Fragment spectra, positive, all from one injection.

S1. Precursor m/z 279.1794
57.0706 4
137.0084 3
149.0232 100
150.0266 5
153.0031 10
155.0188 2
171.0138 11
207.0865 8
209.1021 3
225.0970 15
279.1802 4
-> Unassigned. It comes off at 1744 s.

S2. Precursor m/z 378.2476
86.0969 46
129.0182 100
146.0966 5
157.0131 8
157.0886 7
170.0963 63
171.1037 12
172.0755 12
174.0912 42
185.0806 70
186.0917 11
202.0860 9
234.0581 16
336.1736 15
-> Composition C18H36NO7+; not identified further. Class: Carboxylic acids and derivatives. It comes off at 1711 s.
Peaks: 129.0182 C5H5O4+ | 157.0131 C6H5O5+ | 170.0963 C12H12N+ | 171.1037 C12H13N+• | 172.0755 C11H10NO+ | 174.0912 C11H12NO+ | 185.0806 C9H13O4+ | 186.0917 C12H12NO+ | 202.0860 C12H12NO2+

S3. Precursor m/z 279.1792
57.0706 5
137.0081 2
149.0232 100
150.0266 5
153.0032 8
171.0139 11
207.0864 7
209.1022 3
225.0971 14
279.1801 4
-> No confident match or formula. It comes off at 1742 s.

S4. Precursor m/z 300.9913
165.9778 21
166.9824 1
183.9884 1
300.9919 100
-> C14H9N2S3+; most likely C14H8N2S3 as [M+H]+. No structure assigned. It comes off at 1738 s.
Peaks: 165.9778 C7H4NS2+ | 300.9919 C14H9N2S3+ precursor
Ranked candidates for C14H8N2S3 [M+H]+: 2-(1,3-benzothiazol-2-ylsulfanyl)-1,3-benzothiazole, c1ccc2sc(Sc3nc4ccccc4s3)nc2c1 (0.19) | 1-isothiocyanato-4-(4-isothiocyanatophenyl)sulfanylbenzene, S=C=Nc1ccc(Sc2ccc(N=C=S)cc2)cc1 (0.06) | none of these (0.75)

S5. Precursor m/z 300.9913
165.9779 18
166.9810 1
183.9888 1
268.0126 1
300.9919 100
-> C14H9N2S3+; most likely C14H8N2S3 as [M+H]+. No structure assigned. It comes off at 1736 s.
Peaks: 165.9779 C7H4NS2+ | 300.9919 C14H9N2S3+ precursor
Ranked candidates for C14H8N2S3 [M+H]+: 2-(1,3-benzothiazol-2-ylsulfanyl)-1,3-benzothiazole, c1ccc2sc(Sc3nc4ccccc4s3)nc2c1 (0.19) | 1-isothiocyanato-4-(4-isothiocyanatophenyl)sulfanylbenzene, S=C=Nc1ccc(Sc2ccc(N=C=S)cc2)cc1 (0.06) | none of these (0.75)

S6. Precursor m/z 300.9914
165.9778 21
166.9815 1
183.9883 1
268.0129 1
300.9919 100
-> C14H9N2S3+; most likely C14H8N2S3 as [M+H]+. No structure assigned. It comes off at 1739 s.
Peaks: 165.9778 C7H4NS2+ | 300.9919 C14H9N2S3+ precursor
Ranked candidates for C14H8N2S3 [M+H]+: 2-(1,3-benzothiazol-2-ylsulfanyl)-1,3-benzothiazole, c1ccc2sc(Sc3nc4ccccc4s3)nc2c1 (0.19) | 1-isothiocyanato-4-(4-isothiocyanatophenyl)sulfanylbenzene, S=C=Nc1ccc(Sc2ccc(N=C=S)cc2)cc1 (0.06) | none of these (0.75)

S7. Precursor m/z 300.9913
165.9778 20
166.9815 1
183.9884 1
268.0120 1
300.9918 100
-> C14H9N2S3+; most likely C14H8N2S3 as [M+H]+. No structure assigned. It comes off at 1741 s.
Peaks: 165.9778 C7H4NS2+ | 300.9918 C14H9N2S3+ precursor
Ranked candidates for C14H8N2S3 [M+H]+: 2-(1,3-benzothiazol-2-ylsulfanyl)-1,3-benzothiazole, c1ccc2sc(Sc3nc4ccccc4s3)nc2c1 (0.19) | 1-isothiocyanato-4-(4-isothiocyanatophenyl)sulfanylbenzene, S=C=Nc1ccc(Sc2ccc(N=C=S)cc2)cc1 (0.06) | none of these (0.75)

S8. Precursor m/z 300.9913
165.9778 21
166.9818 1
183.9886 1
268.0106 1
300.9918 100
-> C14H9N2S3+; most likely C14H8N2S3 as [M+H]+. No structure assigned. It comes off at 1739 s.
Peaks: 165.9778 C7H4NS2+ | 300.9918 C14H9N2S3+ precursor
Ranked candidates for C14H8N2S3 [M+H]+: 2-(1,3-benzothiazol-2-ylsulfanyl)-1,3-benzothiazole, c1ccc2sc(Sc3nc4ccccc4s3)nc2c1 (0.19) | 1-isothiocyanato-4-(4-isothiocyanatophenyl)sulfanylbenzene, S=C=Nc1ccc(Sc2ccc(N=C=S)cc2)cc1 (0.06) | none of these (0.75)

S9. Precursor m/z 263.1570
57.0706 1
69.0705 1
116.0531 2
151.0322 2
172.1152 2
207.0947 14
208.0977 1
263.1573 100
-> Ion formula probably C15H23N2S+. It comes off at 1707 s.
Peaks: 57.0706 C4H9+ | 69.0705 C5H9+ | 116.0531 C5H10NS+ | 151.0322 C7H7N2S+ | 172.1152 C9H18NS+ (C6H5N lost) | 207.0947 C11H15N2S+ (C4H8 lost) | 263.1573 C15H23N2S+ precursor

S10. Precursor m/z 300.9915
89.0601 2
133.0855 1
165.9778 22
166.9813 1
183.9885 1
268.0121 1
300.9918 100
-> C14H9N2S3+; most likely C14H8N2S3 as [M+H]+. No structure assigned. It comes off at 1727 s.
Peaks: 165.9778 C7H4NS2+ | 300.9918 C14H9N2S3+ precursor
Ranked candidates for C14H8N2S3 [M+H]+: 2-(1,3-benzothiazol-2-ylsulfanyl)-1,3-benzothiazole, c1ccc2sc(Sc3nc4ccccc4s3)nc2c1 (0.12) | 1-isothiocyanato-4-(4-isothiocyanatophenyl)sulfanylbenzene, S=C=Nc1ccc(Sc2ccc(N=C=S)cc2)cc1 (0.08) | none of these (0.80)

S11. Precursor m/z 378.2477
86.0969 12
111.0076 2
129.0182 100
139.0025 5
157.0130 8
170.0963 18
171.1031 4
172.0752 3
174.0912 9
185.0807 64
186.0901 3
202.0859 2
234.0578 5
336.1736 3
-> [M+NH4]+ of C18H32O7: Tributyl citrate, CCCCOC(=O)CC(O)(CC(=O)OCCCC)C(=O)OCCCC, or an isomer much like it. Class: Carboxylic acids and derivatives. It comes off at 1715 s.
Peaks: 129.0182 C5H5O4+ | 157.0130 C6H5O5+ | 170.0963 C12H12N+ | 174.0912 C11H12NO+ | 185.0807 C9H13O4+
Ranked candidates for C18H32O7 [M+NH4]+: Tributyl citrate, CCCCOC(=O)CC(O)(CC(=O)OCCCC)C(=O)OCCCC (0.36) | dibutyl 2-(1-butylperoxyethenyl)-2-hydroxybutanedioate, C=C(OOCCCC)C(O)(CC(=O)OCCCC)C(=O)OCCCC (0.11) | tris(2-methylpropyl) 2-hydroxypropane-1,2,3-tricarboxylate, CC(C)COC(=O)CC(O)(CC(=O)OCC(C)C)C(=O)OCC(C)C (0.06) | none of these (0.47)

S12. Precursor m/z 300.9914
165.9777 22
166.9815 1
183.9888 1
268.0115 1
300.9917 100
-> C14H9N2S3+; most likely C14H8N2S3 as [M+H]+. No structure assigned. It comes off at 1730 s.
Peaks: 165.9777 C7H4NS2+ | 300.9917 C14H9N2S3+ precursor
Ranked candidates for C14H8N2S3 [M+H]+: 2-(1,3-benzothiazol-2-ylsulfanyl)-1,3-benzothiazole, c1ccc2sc(Sc3nc4ccccc4s3)nc2c1 (0.19) | 1-isothiocyanato-4-(4-isothiocyanatophenyl)sulfanylbenzene, S=C=Nc1ccc(Sc2ccc(N=C=S)cc2)cc1 (0.06) | none of these (0.75)

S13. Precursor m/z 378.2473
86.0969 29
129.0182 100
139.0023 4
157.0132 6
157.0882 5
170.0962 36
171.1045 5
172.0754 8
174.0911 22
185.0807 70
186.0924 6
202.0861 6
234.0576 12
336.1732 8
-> Composition C18H36NO7+; not identified further. Class: Carboxylic acids and derivatives. It comes off at 1714 s.
Peaks: 129.0182 C5H5O4+ | 157.0132 C6H5O5+ | 170.0962 C12H12N+ | 172.0754 C11H10NO+ | 174.0911 C11H12NO+ | 185.0807 C9H13O4+ | 186.0924 C12H12NO+ | 202.0861 C12H12NO2+

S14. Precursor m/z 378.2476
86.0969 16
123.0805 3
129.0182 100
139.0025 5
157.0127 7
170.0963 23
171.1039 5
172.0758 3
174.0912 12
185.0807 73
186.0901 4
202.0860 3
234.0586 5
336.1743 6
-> Composition C18H36NO7+; not identified further. Class: Carboxylic acids and derivatives. It comes off at 1716 s.
Peaks: 129.0182 C5H5O4+ | 157.0127 C6H5O5+ | 170.0963 C12H12N+ | 174.0912 C11H12NO+ | 185.0807 C9H13O4+

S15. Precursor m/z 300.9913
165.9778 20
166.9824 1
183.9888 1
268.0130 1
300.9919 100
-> C14H9N2S3+; most likely C14H8N2S3 as [M+H]+. No structure assigned. It comes off at 1732 s.
Peaks: 165.9778 C7H4NS2+ | 300.9919 C14H9N2S3+ precursor
Ranked candidates for C14H8N2S3 [M+H]+: 2-(1,3-benzothiazol-2-ylsulfanyl)-1,3-benzothiazole, c1ccc2sc(Sc3nc4ccccc4s3)nc2c1 (0.19) | 1-isothiocyanato-4-(4-isothiocyanatophenyl)sulfanylbenzene, S=C=Nc1ccc(Sc2ccc(N=C=S)cc2)cc1 (0.06) | none of these (0.75)

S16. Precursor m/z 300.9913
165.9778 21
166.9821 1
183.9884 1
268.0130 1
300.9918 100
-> C14H9N2S3+; most likely C14H8N2S3 as [M+H]+. No structure assigned. It comes off at 1731 s.
Peaks: 165.9778 C7H4NS2+ | 300.9918 C14H9N2S3+ precursor
Ranked candidates for C14H8N2S3 [M+H]+: 2-(1,3-benzothiazol-2-ylsulfanyl)-1,3-benzothiazole, c1ccc2sc(Sc3nc4ccccc4s3)nc2c1 (0.19) | 1-isothiocyanato-4-(4-isothiocyanatophenyl)sulfanylbenzene, S=C=Nc1ccc(Sc2ccc(N=C=S)cc2)cc1 (0.06) | none of these (0.75)

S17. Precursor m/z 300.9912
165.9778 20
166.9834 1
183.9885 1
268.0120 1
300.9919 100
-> C14H9N2S3+; most likely C14H8N2S3 as [M+H]+. No structure assigned. It comes off at 1743 s.
Peaks: 165.9778 C7H4NS2+ | 300.9919 C14H9N2S3+ precursor
Ranked candidates for C14H8N2S3 [M+H]+: 2-(1,3-benzothiazol-2-ylsulfanyl)-1,3-benzothiazole, c1ccc2sc(Sc3nc4ccccc4s3)nc2c1 (0.19) | 1-isothiocyanato-4-(4-isothiocyanatophenyl)sulfanylbenzene, S=C=Nc1ccc(Sc2ccc(N=C=S)cc2)cc1 (0.06) | none of these (0.75)

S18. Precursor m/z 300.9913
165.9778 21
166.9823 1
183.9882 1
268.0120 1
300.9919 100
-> C14H9N2S3+; most likely C14H8N2S3 as [M+H]+. No structure assigned. It comes off at 1740 s.
Peaks: 165.9778 C7H4NS2+ | 300.9919 C14H9N2S3+ precursor
Ranked candidates for C14H8N2S3 [M+H]+: 2-(1,3-benzothiazol-2-ylsulfanyl)-1,3-benzothiazole, c1ccc2sc(Sc3nc4ccccc4s3)nc2c1 (0.19) | 1-isothiocyanato-4-(4-isothiocyanatophenyl)sulfanylbenzene, S=C=Nc1ccc(Sc2ccc(N=C=S)cc2)cc1 (0.06) | none of these (0.75)

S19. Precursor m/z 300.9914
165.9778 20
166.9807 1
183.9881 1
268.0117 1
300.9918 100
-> C14H9N2S3+; most likely C14H8N2S3 as [M+H]+. No structure assigned. It comes off at 1728 s.
Peaks: 165.9778 C7H4NS2+ | 300.9918 C14H9N2S3+ precursor
Ranked candidates for C14H8N2S3 [M+H]+: 2-(1,3-benzothiazol-2-ylsulfanyl)-1,3-benzothiazole, c1ccc2sc(Sc3nc4ccccc4s3)nc2c1 (0.19) | 1-isothiocyanato-4-(4-isothiocyanatophenyl)sulfanylbenzene, S=C=Nc1ccc(Sc2ccc(N=C=S)cc2)cc1 (0.06) | none of these (0.75)

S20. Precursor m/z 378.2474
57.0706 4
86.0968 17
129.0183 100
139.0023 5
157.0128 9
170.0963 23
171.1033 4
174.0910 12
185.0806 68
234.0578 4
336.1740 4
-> Composition C18H36NO7+; not identified further. Class: Carboxylic acids and derivatives. It comes off at 1717 s.
Peaks: 129.0183 C5H5O4+ | 157.0128 C6H5O5+ | 170.0963 C12H12N+ | 174.0910 C11H12NO+ | 185.0806 C9H13O4+

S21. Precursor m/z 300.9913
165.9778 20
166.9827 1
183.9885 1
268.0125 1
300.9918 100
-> C14H9N2S3+; most likely C14H8N2S3 as [M+H]+. No structure assigned. It comes off at 1737 s.
Peaks: 165.9778 C7H4NS2+ | 300.9918 C14H9N2S3+ precursor
Ranked candidates for C14H8N2S3 [M+H]+: 2-(1,3-benzothiazol-2-ylsulfanyl)-1,3-benzothiazole, c1ccc2sc(Sc3nc4ccccc4s3)nc2c1 (0.19) | 1-isothiocyanato-4-(4-isothiocyanatophenyl)sulfanylbenzene, S=C=Nc1ccc(Sc2ccc(N=C=S)cc2)cc1 (0.06) | none of these (0.75)

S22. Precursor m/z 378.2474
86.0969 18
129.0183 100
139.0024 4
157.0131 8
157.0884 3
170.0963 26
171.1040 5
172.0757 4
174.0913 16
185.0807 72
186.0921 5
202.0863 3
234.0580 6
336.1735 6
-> Composition C18H36NO7+; not identified further. Class: Carboxylic acids and derivatives. It comes off at 1714 s.
Peaks: 129.0183 C5H5O4+ | 157.0131 C6H5O5+ | 170.0963 C12H12N+ | 172.0757 C11H10NO+ | 174.0913 C11H12NO+ | 185.0807 C9H13O4+ | 186.0921 C12H12NO+

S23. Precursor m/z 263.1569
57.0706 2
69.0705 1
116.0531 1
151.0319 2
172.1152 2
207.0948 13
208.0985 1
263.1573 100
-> Ion formula probably C15H23N2S+. It comes off at 1708 s.
Peaks: 57.0706 C4H9+ | 69.0705 C5H9+ | 116.0531 C5H10NS+ | 151.0319 C7H7N2S+ | 172.1152 C9H18NS+ (C6H5N lost) | 207.0948 C11H15N2S+ (C4H8 lost) | 263.1573 C15H23N2S+ precursor

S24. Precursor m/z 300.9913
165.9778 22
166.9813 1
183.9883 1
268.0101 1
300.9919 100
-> C14H9N2S3+; most likely C14H8N2S3 as [M+H]+. No structure assigned. It comes off at 1734 s.
Peaks: 165.9778 C7H4NS2+ | 300.9919 C14H9N2S3+ precursor
Ranked candidates for C14H8N2S3 [M+H]+: 2-(1,3-benzothiazol-2-ylsulfanyl)-1,3-benzothiazole, c1ccc2sc(Sc3nc4ccccc4s3)nc2c1 (0.19) | 1-isothiocyanato-4-(4-isothiocyanatophenyl)sulfanylbenzene, S=C=Nc1ccc(Sc2ccc(N=C=S)cc2)cc1 (0.06) | none of these (0.75)

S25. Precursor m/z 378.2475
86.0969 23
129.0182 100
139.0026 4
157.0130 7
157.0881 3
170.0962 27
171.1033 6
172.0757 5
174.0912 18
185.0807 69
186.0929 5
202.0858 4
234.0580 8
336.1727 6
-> Composition C18H36NO7+; not identified further. Class: Carboxylic acids and derivatives. It comes off at 1713 s.
Peaks: 129.0182 C5H5O4+ | 157.0130 C6H5O5+ | 170.0962 C12H12N+ | 172.0757 C11H10NO+ | 174.0912 C11H12NO+ | 185.0807 C9H13O4+ | 202.0858 C12H12NO2+

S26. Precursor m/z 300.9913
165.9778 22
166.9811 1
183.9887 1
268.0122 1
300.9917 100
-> C14H9N2S3+; most likely C14H8N2S3 as [M+H]+. No structure assigned. It comes off at 1731 s.
Peaks: 165.9778 C7H4NS2+ | 300.9917 C14H9N2S3+ precursor
Ranked candidates for C14H8N2S3 [M+H]+: 2-(1,3-benzothiazol-2-ylsulfanyl)-1,3-benzothiazole, c1ccc2sc(Sc3nc4ccccc4s3)nc2c1 (0.19) | 1-isothiocyanato-4-(4-isothiocyanatophenyl)sulfanylbenzene, S=C=Nc1ccc(Sc2ccc(N=C=S)cc2)cc1 (0.06) | none of these (0.75)

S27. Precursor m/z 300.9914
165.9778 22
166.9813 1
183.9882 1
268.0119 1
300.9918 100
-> C14H9N2S3+; most likely C14H8N2S3 as [M+H]+. No structure assigned. It comes off at 1729 s.
Peaks: 165.9778 C7H4NS2+ | 300.9918 C14H9N2S3+ precursor
Ranked candidates for C14H8N2S3 [M+H]+: 2-(1,3-benzothiazol-2-ylsulfanyl)-1,3-benzothiazole, c1ccc2sc(Sc3nc4ccccc4s3)nc2c1 (0.19) | 1-isothiocyanato-4-(4-isothiocyanatophenyl)sulfanylbenzene, S=C=Nc1ccc(Sc2ccc(N=C=S)cc2)cc1 (0.06) | none of these (0.75)

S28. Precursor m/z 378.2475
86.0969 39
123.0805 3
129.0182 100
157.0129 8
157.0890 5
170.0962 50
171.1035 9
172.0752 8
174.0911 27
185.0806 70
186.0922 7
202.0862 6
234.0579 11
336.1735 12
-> Composition C18H36NO7+; not identified further. Class: Carboxylic acids and derivatives. It comes off at 1711 s.
Peaks: 129.0182 C5H5O4+ | 157.0129 C6H5O5+ | 170.0962 C12H12N+ | 172.0752 C11H10NO+ | 174.0911 C11H12NO+ | 185.0806 C9H13O4+ | 186.0922 C12H12NO+ | 202.0862 C12H12NO2+

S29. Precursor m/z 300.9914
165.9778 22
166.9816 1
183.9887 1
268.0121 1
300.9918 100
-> C14H9N2S3+; most likely C14H8N2S3 as [M+H]+. No structure assigned. It comes off at 1733 s.
Peaks: 165.9778 C7H4NS2+ | 300.9918 C14H9N2S3+ precursor
Ranked candidates for C14H8N2S3 [M+H]+: 2-(1,3-benzothiazol-2-ylsulfanyl)-1,3-benzothiazole, c1ccc2sc(Sc3nc4ccccc4s3)nc2c1 (0.19) | 1-isothiocyanato-4-(4-isothiocyanatophenyl)sulfanylbenzene, S=C=Nc1ccc(Sc2ccc(N=C=S)cc2)cc1 (0.06) | none of these (0.75)

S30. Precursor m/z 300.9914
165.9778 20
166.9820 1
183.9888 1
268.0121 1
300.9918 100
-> C14H9N2S3+; most likely C14H8N2S3 as [M+H]+. No structure assigned. It comes off at 1744 s.
Peaks: 165.9778 C7H4NS2+ | 300.9918 C14H9N2S3+ precursor
Ranked candidates for C14H8N2S3 [M+H]+: 2-(1,3-benzothiazol-2-ylsulfanyl)-1,3-benzothiazole, c1ccc2sc(Sc3nc4ccccc4s3)nc2c1 (0.19) | 1-isothiocyanato-4-(4-isothiocyanatophenyl)sulfanylbenzene, S=C=Nc1ccc(Sc2ccc(N=C=S)cc2)cc1 (0.06) | none of these (0.75)

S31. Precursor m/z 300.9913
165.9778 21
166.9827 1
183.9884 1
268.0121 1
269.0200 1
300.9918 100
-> C14H9N2S3+; most likely C14H8N2S3 as [M+H]+. No structure assigned. It comes off at 1729 s.
Peaks: 165.9778 C7H4NS2+ | 300.9918 C14H9N2S3+ precursor
Ranked candidates for C14H8N2S3 [M+H]+: 2-(1,3-benzothiazol-2-ylsulfanyl)-1,3-benzothiazole, c1ccc2sc(Sc3nc4ccccc4s3)nc2c1 (0.19) | 1-isothiocyanato-4-(4-isothiocyanatophenyl)sulfanylbenzene, S=C=Nc1ccc(Sc2ccc(N=C=S)cc2)cc1 (0.06) | none of these (0.75)

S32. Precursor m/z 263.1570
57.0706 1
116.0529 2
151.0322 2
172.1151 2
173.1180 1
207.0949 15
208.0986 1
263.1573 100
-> Ion formula probably C15H23N2S+. It comes off at 1705 s.
Peaks: 57.0706 C4H9+ | 116.0529 C5H10NS+ | 151.0322 C7H7N2S+ | 172.1151 C9H18NS+ (C6H5N lost) | 207.0949 C11H15N2S+ (C4H8 lost) | 263.1573 C15H23N2S+ precursor

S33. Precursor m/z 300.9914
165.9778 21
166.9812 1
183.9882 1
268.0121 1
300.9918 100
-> C14H9N2S3+; most likely C14H8N2S3 as [M+H]+. No structure assigned. It comes off at 1741 s.
Peaks: 165.9778 C7H4NS2+ | 300.9918 C14H9N2S3+ precursor
Ranked candidates for C14H8N2S3 [M+H]+: 2-(1,3-benzothiazol-2-ylsulfanyl)-1,3-benzothiazole, c1ccc2sc(Sc3nc4ccccc4s3)nc2c1 (0.19) | 1-isothiocyanato-4-(4-isothiocyanatophenyl)sulfanylbenzene, S=C=Nc1ccc(Sc2ccc(N=C=S)cc2)cc1 (0.06) | none of these (0.75)

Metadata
Source given for the study: environmental samples
Method: carboxylic derivatization
Data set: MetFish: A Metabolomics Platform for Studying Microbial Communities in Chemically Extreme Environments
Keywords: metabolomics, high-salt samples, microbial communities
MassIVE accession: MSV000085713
